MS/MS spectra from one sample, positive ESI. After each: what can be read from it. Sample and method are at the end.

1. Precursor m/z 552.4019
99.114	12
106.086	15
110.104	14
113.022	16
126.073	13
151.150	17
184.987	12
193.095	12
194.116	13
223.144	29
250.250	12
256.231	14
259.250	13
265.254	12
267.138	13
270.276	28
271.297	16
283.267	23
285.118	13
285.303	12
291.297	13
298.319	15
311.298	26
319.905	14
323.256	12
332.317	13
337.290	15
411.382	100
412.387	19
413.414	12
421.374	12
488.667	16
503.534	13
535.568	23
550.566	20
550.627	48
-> Fragments are those of a lysophosphatidylethanolamine. Mass fits LPE 23:0, C28H58NO7P, as [M+H]+. RT 9.2 min.
Peak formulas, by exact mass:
- 106.086 C4H12NO2+
- 265.254 C18H33O+
- 332.317 C19H42NO3+
- 411.382 C26H51O3+ (C2H8NO4P lost)

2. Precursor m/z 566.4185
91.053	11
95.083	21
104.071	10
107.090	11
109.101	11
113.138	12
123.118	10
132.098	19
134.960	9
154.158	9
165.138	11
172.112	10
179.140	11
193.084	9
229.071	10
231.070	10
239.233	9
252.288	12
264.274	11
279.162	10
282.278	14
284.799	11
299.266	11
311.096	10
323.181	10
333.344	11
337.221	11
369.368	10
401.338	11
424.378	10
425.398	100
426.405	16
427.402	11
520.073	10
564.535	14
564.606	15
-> [M+H]+ of LPE 24:0, C29H60NO7P (rule-based lipid annotation). Branching and the place of the chain on the backbone are not determined. RT 9.7 min.
Peak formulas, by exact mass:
- 104.071 C4H10NO2+
- 109.101 C8H13+
- 123.118 C9H15+
- 154.158 C10H20N+
- 172.112 C12H14N+
- 424.378 C26H50NO3+ (C3H11O4P lost)
- 425.398 C27H53O3+ (C2H8NO4P lost)

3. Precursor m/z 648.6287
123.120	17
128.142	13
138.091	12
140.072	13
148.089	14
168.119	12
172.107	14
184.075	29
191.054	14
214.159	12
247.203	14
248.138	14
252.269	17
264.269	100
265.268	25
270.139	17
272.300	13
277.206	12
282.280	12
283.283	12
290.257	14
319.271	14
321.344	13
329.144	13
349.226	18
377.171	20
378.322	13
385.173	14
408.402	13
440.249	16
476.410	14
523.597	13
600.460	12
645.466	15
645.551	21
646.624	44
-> Level 3: Cer 18:1;O2/24:1 | C42H81NO3 | [M+H]+. Double-bond positions are not determined. RT 9.8 min.
Peak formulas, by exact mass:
- 138.091 C8H12NO+
- 148.089 C10H12O+•
- 214.159 C15H20N+
- 252.269 C17H34N+
- 264.269 C18H34N+
- 282.280 C18H36NO+

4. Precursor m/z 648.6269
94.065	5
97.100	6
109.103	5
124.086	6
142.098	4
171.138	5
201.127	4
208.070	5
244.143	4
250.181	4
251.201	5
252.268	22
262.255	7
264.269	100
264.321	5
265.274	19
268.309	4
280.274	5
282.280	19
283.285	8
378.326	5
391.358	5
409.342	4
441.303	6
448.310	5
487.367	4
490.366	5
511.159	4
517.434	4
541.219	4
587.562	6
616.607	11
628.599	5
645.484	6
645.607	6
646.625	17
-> ceramide; Cer 18:1;O2/24:1; C42H81NO3; [M+H]+. RT 10.7 min.
Peak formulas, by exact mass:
- 94.065 C6H8N+
- 97.100 C7H13+
- 171.138 C10H19O2+
- 201.127 C14H17O+
- 250.181 C15H24NO2+
- 251.201 C16H27O2+
- 252.268 C17H34N+
- 264.269 C18H34N+
- 282.280 C18H36NO+
- 391.358 C26H47O2+

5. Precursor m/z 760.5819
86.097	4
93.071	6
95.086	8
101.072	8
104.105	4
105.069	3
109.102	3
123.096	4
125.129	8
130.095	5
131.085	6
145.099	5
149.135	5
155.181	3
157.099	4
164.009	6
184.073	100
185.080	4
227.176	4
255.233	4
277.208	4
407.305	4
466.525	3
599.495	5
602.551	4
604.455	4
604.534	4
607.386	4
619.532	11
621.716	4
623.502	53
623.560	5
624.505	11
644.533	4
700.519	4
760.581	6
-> [M+H]+ of PC 34:1, C42H82NO8P (rule-based lipid annotation). RT 11.9 min.
Peak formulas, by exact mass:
- 93.071 C7H9+
- 95.086 C7H11+
- 131.085 C10H11+
- 604.534 C38H70NO4+ (C4H13O4P lost)
- 619.532 C39H71O5+ (C3H12NO3P lost)
- 623.560 C39H75O5+ (C3H8NO3P lost)
- 760.581 C42H83NO8P+ (precursor)

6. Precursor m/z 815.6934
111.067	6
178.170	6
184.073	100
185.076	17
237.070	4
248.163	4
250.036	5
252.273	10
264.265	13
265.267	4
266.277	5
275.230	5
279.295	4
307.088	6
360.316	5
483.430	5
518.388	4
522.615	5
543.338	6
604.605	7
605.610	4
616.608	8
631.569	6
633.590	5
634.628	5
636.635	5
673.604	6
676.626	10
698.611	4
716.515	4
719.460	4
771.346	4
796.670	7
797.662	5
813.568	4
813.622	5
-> Unassigned. RT 12.4 min.

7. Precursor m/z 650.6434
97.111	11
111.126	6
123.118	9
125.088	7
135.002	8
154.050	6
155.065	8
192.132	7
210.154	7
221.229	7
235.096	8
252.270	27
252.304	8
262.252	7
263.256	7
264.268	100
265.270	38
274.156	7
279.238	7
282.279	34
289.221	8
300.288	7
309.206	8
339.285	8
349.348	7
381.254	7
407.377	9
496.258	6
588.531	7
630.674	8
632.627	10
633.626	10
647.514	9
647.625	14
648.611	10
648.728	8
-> Cer 18:1;O2/24:0, C42H83NO3, [M+H]+; ceramide by its class-specific fragments. RT 12.4 min.
Peak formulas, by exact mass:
- 123.118 C9H15+
- 252.270 C17H34N+
- 262.252 C18H32N+
- 264.268 C18H34N+
- 282.279 C18H36NO+
- 349.348 C24H45O+

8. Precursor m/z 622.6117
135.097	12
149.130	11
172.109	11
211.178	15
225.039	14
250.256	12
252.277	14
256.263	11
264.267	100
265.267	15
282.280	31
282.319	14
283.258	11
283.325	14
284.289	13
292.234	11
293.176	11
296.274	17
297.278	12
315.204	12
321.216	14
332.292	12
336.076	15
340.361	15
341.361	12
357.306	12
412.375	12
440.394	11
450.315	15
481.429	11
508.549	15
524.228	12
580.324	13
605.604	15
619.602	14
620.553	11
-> [M+H]+ of Cer 18:1;O2/22:0, C40H79NO3 (rule-based lipid annotation). RT 12.7 min.
Peak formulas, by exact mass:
- 256.263 C16H34NO+
- 282.280 C18H36NO+
- 297.278 C19H37O2+

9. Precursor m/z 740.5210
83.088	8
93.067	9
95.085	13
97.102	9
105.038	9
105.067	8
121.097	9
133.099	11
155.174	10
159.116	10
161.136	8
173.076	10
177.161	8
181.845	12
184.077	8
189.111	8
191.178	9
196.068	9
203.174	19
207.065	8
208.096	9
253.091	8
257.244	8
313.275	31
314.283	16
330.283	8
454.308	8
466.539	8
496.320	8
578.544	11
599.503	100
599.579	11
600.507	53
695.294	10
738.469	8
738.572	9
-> Composition C41H75NO8P+; not identified further. RT 12.7 min.
Peak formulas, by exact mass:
- 95.085 C7H11+
- 97.102 C7H13+
- 159.116 C12H15+
- 207.065 C11H11O4+
- 313.275 C19H37O3+
- 314.283 C22H36N+
- 454.308 C25H45NO4P+
- 496.320 C27H47NO5P+
- 599.503 C39H67O4+ (C2H8NO4P lost)

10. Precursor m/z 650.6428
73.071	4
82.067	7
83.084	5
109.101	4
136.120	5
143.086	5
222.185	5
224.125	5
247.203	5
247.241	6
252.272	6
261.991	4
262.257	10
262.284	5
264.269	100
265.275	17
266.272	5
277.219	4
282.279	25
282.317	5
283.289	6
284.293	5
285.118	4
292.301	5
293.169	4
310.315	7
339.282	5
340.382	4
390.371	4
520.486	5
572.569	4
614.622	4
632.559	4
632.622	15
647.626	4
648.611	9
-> ceramide; Cer 18:1;O2/24:0; C42H83NO3; [M+H]+. RT 12.8 min.
Peak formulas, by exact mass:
- 109.101 C8H13+
- 143.086 C11H11+
- 222.185 C14H24NO+
- 247.241 C18H31+
- 264.269 C18H34N+
- 282.279 C18H36NO+
- 282.317 C19H40N+
- 292.301 C20H38N+
- 614.622 C42H80NO+ (2 H2O lost)

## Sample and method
Study organism: Homo sapiens
MS platform: maXis
Sample metadata: material: fermented food; food sample: FF13
Study: CF Sputum vs. Food
